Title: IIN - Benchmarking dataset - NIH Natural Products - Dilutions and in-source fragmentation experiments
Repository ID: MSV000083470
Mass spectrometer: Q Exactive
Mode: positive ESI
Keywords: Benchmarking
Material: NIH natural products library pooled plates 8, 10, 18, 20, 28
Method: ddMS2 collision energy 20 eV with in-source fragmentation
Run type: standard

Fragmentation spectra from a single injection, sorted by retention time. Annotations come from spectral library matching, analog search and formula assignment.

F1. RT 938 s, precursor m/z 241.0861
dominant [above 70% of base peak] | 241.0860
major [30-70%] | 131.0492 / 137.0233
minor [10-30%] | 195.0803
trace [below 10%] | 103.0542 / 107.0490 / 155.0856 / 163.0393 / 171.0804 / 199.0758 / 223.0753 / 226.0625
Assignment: 7-Hydroxyflavanone, C15H12O3, [M+H]+, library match (level 2). SMILES O=C1CC(c2ccccc2)Oc2cc(O)ccc21 The isomer 2',4'-Dihydroxychalcone (O=C(C=Cc1ccccc1)c1ccc(O)cc1O) fits about as well. Compound class: Flavonoids.
Peak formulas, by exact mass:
  103.0542: C8H7+
  107.0490: C7H7O+
  131.0492: C9H7O+
  137.0233: C7H5O3+
  155.0856: C12H11+ loss of C3H2O3
  163.0393: C9H7O3+ loss of C6H6
  171.0804: C12H11O+ loss of C3H2O2
  195.0803: C14H11O+ loss of CH2O2
  199.0758: C13H11O2+ loss of C2H2O
  223.0753: C15H11O2+ loss of H2O
  226.0625: C14H10O3+•
  241.0860: C15H13O3+ precursor

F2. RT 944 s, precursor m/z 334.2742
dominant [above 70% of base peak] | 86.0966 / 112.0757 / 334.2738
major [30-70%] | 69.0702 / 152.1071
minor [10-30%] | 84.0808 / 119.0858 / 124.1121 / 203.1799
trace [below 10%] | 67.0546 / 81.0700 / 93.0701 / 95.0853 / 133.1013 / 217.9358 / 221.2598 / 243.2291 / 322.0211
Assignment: The ion is C21H36NO2+.
Peak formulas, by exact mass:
  67.0546: C5H7+
  69.0702: C5H9+
  81.0700: C6H9+
  84.0808: C5H10N+
  86.0966: C5H12N+
  93.0701: C7H9+
  95.0853: C7H11+
  112.0757: C6H10NO+
  119.0858: C9H11+
  124.1121: C8H14N+
  133.1013: C10H13+
  152.1071: C9H14NO+
  203.1799: C15H23+
  334.2738: C21H36NO2+ precursor

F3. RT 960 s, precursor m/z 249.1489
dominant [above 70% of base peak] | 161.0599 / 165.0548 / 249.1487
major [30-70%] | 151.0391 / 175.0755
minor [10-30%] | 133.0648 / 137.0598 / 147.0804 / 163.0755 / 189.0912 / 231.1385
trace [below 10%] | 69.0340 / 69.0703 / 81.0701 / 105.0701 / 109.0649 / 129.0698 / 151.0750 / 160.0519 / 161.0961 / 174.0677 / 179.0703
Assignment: The ion is C15H21O3+.
Peak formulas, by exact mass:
  69.0340: C4H5O+
  69.0703: C5H9+
  81.0701: C6H9+
  105.0701: C8H9+
  109.0649: C7H9O+
  129.0698: C10H9+
  133.0648: C9H9O+
  137.0598: C8H9O2+
  147.0804: C10H11O+
  151.0391: C8H7O3+ loss of C7H14
  151.0750: C9H11O2+ loss of C6H10O
  161.0599: C10H9O2+ loss of C5H12O
  161.0961: C11H13O+ loss of C4H8O2
  163.0755: C10H11O2+ loss of C5H10O
  165.0548: C9H9O3+ loss of C6H12
  175.0755: C11H11O2+ loss of C4H10O
  179.0703: C10H11O3+ loss of C5H10
  189.0912: C12H13O2+ loss of C3H8O
  231.1385: C15H19O2+ loss of H2O
  249.1487: C15H21O3+ precursor

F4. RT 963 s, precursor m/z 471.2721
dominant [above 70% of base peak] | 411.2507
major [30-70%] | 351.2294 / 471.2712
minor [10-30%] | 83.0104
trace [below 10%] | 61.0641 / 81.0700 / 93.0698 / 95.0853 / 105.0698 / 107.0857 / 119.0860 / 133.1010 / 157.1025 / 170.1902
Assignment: C26H40NaO6+; most likely C26H40O6 as [M+Na]+. No structure assigned.
Peak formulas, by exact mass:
  81.0700: C6H9+
  83.0104: C2H4NaO2+
  93.0698: C7H9+
  105.0698: C8H9+
  107.0857: C8H11+
  119.0860: C9H11+
  351.2294: C22H32NaO2+
  411.2507: C24H36NaO4+ loss of C2H4O2
  471.2712: C26H40NaO6+ precursor

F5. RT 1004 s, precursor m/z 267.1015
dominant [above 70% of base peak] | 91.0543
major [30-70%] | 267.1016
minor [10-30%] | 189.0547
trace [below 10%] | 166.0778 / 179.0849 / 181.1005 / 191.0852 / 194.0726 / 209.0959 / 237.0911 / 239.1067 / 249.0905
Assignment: The ion is C17H15O3+.
Peak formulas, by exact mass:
  91.0543: C7H7+
  179.0849: C14H11+ loss of C3H4O3
  189.0547: C11H9O3+ loss of C6H6
  209.0959: C15H13O+ loss of C2H2O2
  237.0911: C16H13O2+ loss of CH2O
  239.1067: C16H15O2+ loss of CO
  267.1016: C17H15O3+ precursor

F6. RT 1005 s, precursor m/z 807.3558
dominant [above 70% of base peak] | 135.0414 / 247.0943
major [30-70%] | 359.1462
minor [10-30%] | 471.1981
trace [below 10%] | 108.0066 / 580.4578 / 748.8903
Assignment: No confident match or formula.

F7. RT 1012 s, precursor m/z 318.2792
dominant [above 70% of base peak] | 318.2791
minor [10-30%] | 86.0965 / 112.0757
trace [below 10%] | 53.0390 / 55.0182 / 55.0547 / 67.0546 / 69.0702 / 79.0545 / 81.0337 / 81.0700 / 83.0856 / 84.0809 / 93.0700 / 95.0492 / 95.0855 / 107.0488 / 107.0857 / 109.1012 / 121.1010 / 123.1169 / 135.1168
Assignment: The ion is C21H36NO+. Class: Piperidines.
Peak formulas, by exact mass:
  53.0390: C4H5+
  55.0182: C3H3O+
  55.0547: C4H7+
  67.0546: C5H7+
  69.0702: C5H9+
  79.0545: C6H7+
  81.0337: C5H5O+
  81.0700: C6H9+
  83.0856: C6H11+
  84.0809: C5H10N+
  86.0965: C5H12N+
  93.0700: C7H9+
  95.0492: C6H7O+
  95.0855: C7H11+
  107.0488: C7H7O+
  107.0857: C8H11+
  109.1012: C8H13+
  112.0757: C6H10NO+
  121.1010: C9H13+
  123.1169: C9H15+
  135.1168: C10H15+
  318.2791: C21H36NO+ precursor

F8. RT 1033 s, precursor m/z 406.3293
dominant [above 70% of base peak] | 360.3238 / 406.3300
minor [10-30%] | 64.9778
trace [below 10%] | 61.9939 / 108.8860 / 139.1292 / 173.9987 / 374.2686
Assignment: Not annotated.

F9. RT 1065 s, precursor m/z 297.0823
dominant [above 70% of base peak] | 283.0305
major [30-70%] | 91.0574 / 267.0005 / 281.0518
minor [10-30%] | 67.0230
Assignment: Unassigned.

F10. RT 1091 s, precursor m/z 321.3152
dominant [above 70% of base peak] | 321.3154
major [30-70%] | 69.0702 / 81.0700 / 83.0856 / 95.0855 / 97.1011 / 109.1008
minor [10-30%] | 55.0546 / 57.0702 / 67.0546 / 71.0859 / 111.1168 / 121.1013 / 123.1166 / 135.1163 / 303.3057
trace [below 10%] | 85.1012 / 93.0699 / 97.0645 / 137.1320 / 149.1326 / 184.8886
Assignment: The ion is C22H41O+. Class: Fatty Acyls.
Peak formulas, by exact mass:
  55.0546: C4H7+
  57.0702: C4H9+
  67.0546: C5H7+
  69.0702: C5H9+
  71.0859: C5H11+
  81.0700: C6H9+
  83.0856: C6H11+
  85.1012: C6H13+
  93.0699: C7H9+
  95.0855: C7H11+
  97.0645: C6H9O+
  97.1011: C7H13+
  109.1008: C8H13+
  111.1168: C8H15+
  121.1013: C9H13+
  123.1166: C9H15+
  135.1163: C10H15+
  137.1320: C10H17+
  149.1326: C11H17+
  321.3154: C22H41O+ precursor
